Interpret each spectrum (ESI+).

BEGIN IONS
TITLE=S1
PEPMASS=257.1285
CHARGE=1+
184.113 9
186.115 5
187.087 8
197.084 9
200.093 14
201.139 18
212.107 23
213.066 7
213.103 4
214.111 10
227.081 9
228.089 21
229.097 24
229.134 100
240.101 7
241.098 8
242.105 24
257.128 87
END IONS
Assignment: Composition C15H17N2O2+; not identified further. RT 3.5 min.
Peak assignments: 257.128 precursor; 241.098 C14H13N2O2+ (loss of CH4); 229.134 C14H17N2O+ (loss of CO); 229.097 C13H13N2O2+ (loss of C2H4); 228.089 C13H12N2O2+•; 214.111 C13H14N2O+•; 213.103 C13H13N2O+ (loss of C2H4O); 213.066 C12H9N2O2+ (loss of C3H8); 212.107 C14H14NO+ (loss of CH3NO); 201.139 C13H17N2+ (loss of C2O2); 187.087 C11H11N2O+ (loss of C4H6O); 184.113 C13H14N+ (loss of C2H3NO2)

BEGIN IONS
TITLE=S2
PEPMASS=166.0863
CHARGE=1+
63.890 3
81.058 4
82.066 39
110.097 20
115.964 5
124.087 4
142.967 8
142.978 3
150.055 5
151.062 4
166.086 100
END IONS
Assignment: Composition C9H12NO2+; not identified further. RT 3.0 min.
Peak assignments: 166.086 precursor; 151.062 C8H9NO2+•; 150.055 C8H8NO2+ (loss of CH4); 110.097 C7H12N+ (loss of C2O2); 82.066 C5H8N+ (loss of C4H4O2)

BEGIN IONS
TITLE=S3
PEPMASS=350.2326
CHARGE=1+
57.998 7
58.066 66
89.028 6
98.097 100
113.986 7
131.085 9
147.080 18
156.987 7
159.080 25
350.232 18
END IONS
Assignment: Composition C20H32NO4+; not identified further. RT 2.6 min.
Peak assignments: 350.232 precursor; 159.080 C11H11O+; 147.080 C10H11O+; 131.085 C10H11+; 98.097 C6H12N+; 58.066 C3H8N+

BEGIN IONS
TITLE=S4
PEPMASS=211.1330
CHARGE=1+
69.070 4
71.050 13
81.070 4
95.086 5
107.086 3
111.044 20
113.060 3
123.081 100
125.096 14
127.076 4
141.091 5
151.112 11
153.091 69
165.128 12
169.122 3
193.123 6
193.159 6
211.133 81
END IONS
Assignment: Composition C12H19O3+; not identified further. RT 3.2 min.
Peak assignments: 211.133 precursor; 193.123 C12H17O2+ (loss of H2O); 165.128 C11H17O+ (loss of CH2O2); 153.091 C9H13O2+ (loss of C3H6O); 151.112 C10H15O+ (loss of C2H4O2); 141.091 C8H13O2+ (loss of C4H6O); 127.076 C7H11O2+ (loss of C5H8O); 125.096 C8H13O+ (loss of C4H6O2); 123.081 C8H11O+ (loss of C4H8O2); 111.044 C6H7O2+; 95.086 C7H11+; 71.050 C4H7O+; 69.070 C5H9+

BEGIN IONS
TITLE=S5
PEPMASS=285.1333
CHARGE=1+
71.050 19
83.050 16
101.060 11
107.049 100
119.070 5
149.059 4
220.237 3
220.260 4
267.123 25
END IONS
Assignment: Ion C14H21O6+, likely [M+H]+ of C14H20O6; structure open. Class: Fatty Acyls. RT 3.6 min.
Chance of each structure for C14H20O6 [M+H]+: O=C(CCc1ccc(O)cc1)OCC(CO)(CO)CO (in silico) (18%); not listed (82%)
Peak assignments: 267.123 C14H19O5+ (loss of H2O); 119.070 C5H11O3+; 107.049 C7H7O+; 101.060 C5H9O2+; 83.050 C5H7O+; 71.050 C4H7O+

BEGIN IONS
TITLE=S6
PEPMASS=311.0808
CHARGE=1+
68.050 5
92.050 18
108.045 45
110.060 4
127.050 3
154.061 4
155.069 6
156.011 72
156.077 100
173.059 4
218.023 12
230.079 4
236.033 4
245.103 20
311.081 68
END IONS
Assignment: Level 2: Sulfadimethoxine | C12H14N4O4S | [M+H]+ | COc1cc(NS(=O)(=O)c2ccc(N)cc2)nc(OC)n1 Could also be Sulfadoxine (COc1ncnc(NS(=O)(=O)c2ccc(N)cc2)c1OC). (Benzenoids / Benzene and substituted derivatives). RT 2.9 min.
Peak assignments: 311.081 precursor; 245.103 C12H13N4O2+ (loss of H2O2S); 218.023 C6H8N3O4S+ (loss of C6H7N); 156.077 C6H10N3O2+; 156.011 C6H6NO2S+; 154.061 C6H8N3O2+; 127.050 C5H7N2O2+; 110.060 C6H8NO+; 108.045 C6H6NO+; 92.050 C6H6N+; 68.050 C4H6N+

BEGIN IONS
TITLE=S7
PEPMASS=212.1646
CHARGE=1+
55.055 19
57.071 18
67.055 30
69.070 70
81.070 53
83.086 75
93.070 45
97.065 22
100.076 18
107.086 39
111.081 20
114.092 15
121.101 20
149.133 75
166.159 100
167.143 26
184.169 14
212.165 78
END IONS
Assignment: Composition C12H22NO2+; not identified further. RT 3.3 min.
Chance of each structure: azacyclotridecane-2,13-dione, O=C1CCCCCCCCCCC(=O)N1 as [M+H]+ (16%); 12-amino-12-oxododecanoic acid, NC(=O)CCCCCCCCCCC(=O)O as [M+H-H2O]+ (in silico) (9%); not listed (75%)
Peak assignments: 212.165 precursor; 184.169 C11H22NO+ (loss of CO); 167.143 C11H19O+ (loss of CH3NO); 166.159 C11H20N+ (loss of CH2O2); 149.133 C11H17+ (loss of CH5NO2); 121.101 C9H13+ (loss of C3H9NO2); 114.092 C6H12NO+ (loss of C6H10O); 111.081 C7H11O+; 107.086 C8H11+; 100.076 C5H10NO+; 97.065 C6H9O+; 93.070 C7H9+; 83.086 C6H11+; 81.070 C6H9+; 69.070 C5H9+; 67.055 C5H7+; 57.071 C4H9+; 55.055 C4H7+

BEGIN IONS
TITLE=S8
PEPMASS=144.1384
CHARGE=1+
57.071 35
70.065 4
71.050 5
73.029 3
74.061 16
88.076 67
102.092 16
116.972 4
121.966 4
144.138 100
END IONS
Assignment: Ion C8H18NO+, likely [M+H]+ of C8H17NO; structure open. RT 3.2 min.
Peak assignments: 144.138 precursor; 102.092 C5H12NO+ (loss of C3H6); 88.076 C4H10NO+ (loss of C4H8); 74.061 C3H8NO+ (loss of C5H10); 71.050 C4H7O+ (loss of C4H11N); 70.065 C4H8N+ (loss of C4H10O); 57.071 C4H9+ (loss of C4H9NO)

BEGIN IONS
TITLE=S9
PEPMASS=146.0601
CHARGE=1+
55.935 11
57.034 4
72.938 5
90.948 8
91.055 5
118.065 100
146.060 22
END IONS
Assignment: Composition C9H8NO+; not identified further. RT 2.3 min.
Peak assignments: 146.060 precursor; 118.065 C8H8N+ (loss of CO); 91.055 C7H7+ (loss of C2HNO)

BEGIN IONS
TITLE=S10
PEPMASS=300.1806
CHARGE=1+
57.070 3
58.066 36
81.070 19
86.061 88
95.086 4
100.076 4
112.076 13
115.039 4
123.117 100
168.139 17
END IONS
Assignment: Composition C15H26NO5+; not identified further. RT 3.5 min.
Peak assignments: 168.139 C10H18NO+; 123.117 C9H15+; 115.039 C5H7O3+; 112.076 C6H10NO+; 100.076 C5H10NO+; 86.061 C4H8NO+; 81.070 C6H9+; 58.066 C3H8N+

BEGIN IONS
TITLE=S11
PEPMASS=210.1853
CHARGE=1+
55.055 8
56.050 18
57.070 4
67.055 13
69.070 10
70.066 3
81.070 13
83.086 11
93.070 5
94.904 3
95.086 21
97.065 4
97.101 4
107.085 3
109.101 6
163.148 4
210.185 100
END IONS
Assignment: Composition C13H24NO+; not identified further. RT 3.6 min.
Peak assignments: 210.185 precursor; 163.148 C12H19+ (loss of CH5NO); 109.101 C8H13+; 107.085 C8H11+; 97.101 C7H13+; 97.065 C6H9O+; 95.086 C7H11+; 93.070 C7H9+; 83.086 C6H11+; 81.070 C6H9+; 70.066 C4H8N+; 69.070 C5H9+; 67.055 C5H7+; 57.070 C4H9+; 56.050 C3H6N+; 55.055 C4H7+

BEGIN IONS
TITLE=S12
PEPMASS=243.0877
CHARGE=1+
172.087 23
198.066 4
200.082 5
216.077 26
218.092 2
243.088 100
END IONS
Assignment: lumichrome, Cc1cc2nc3[nH]c(=O)[nH]c(=O)c3nc2cc1C; C12H10N4O2, [M+H]+. No standard was run. RT 2.5 min.
Chance of each structure for C12H10N4O2 [M+H]+: lumichrome, Cc1cc2nc3[nH]c(=O)[nH]c(=O)c3nc2cc1C (95%); not listed (5%)
Peak assignments: 243.088 precursor; 216.077 C11H10N3O2+ (loss of HCN); 200.082 C11H10N3O+ (loss of HNCO); 198.066 C11H8N3O+ (loss of CH3NO); 172.087 C10H10N3+ (loss of C2HNO2)

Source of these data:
Source: Synechococcus elongatus
Instrument: Q Exactive HF
Study design: Pulldown of small molecules binding E. coli CutA from cell extracts of Synechococcus elongatus delta cutA or E. coli wild type. Extracts were incubated with CutA or without protein (control), then extracted with ethyl acetate and analysed by LC-MS.
Sample metadata: treatment: no protein control; material: cell extract; genotype: cutA knockout; extract: ethyl acetate, resuspended in 50% methanol
Project: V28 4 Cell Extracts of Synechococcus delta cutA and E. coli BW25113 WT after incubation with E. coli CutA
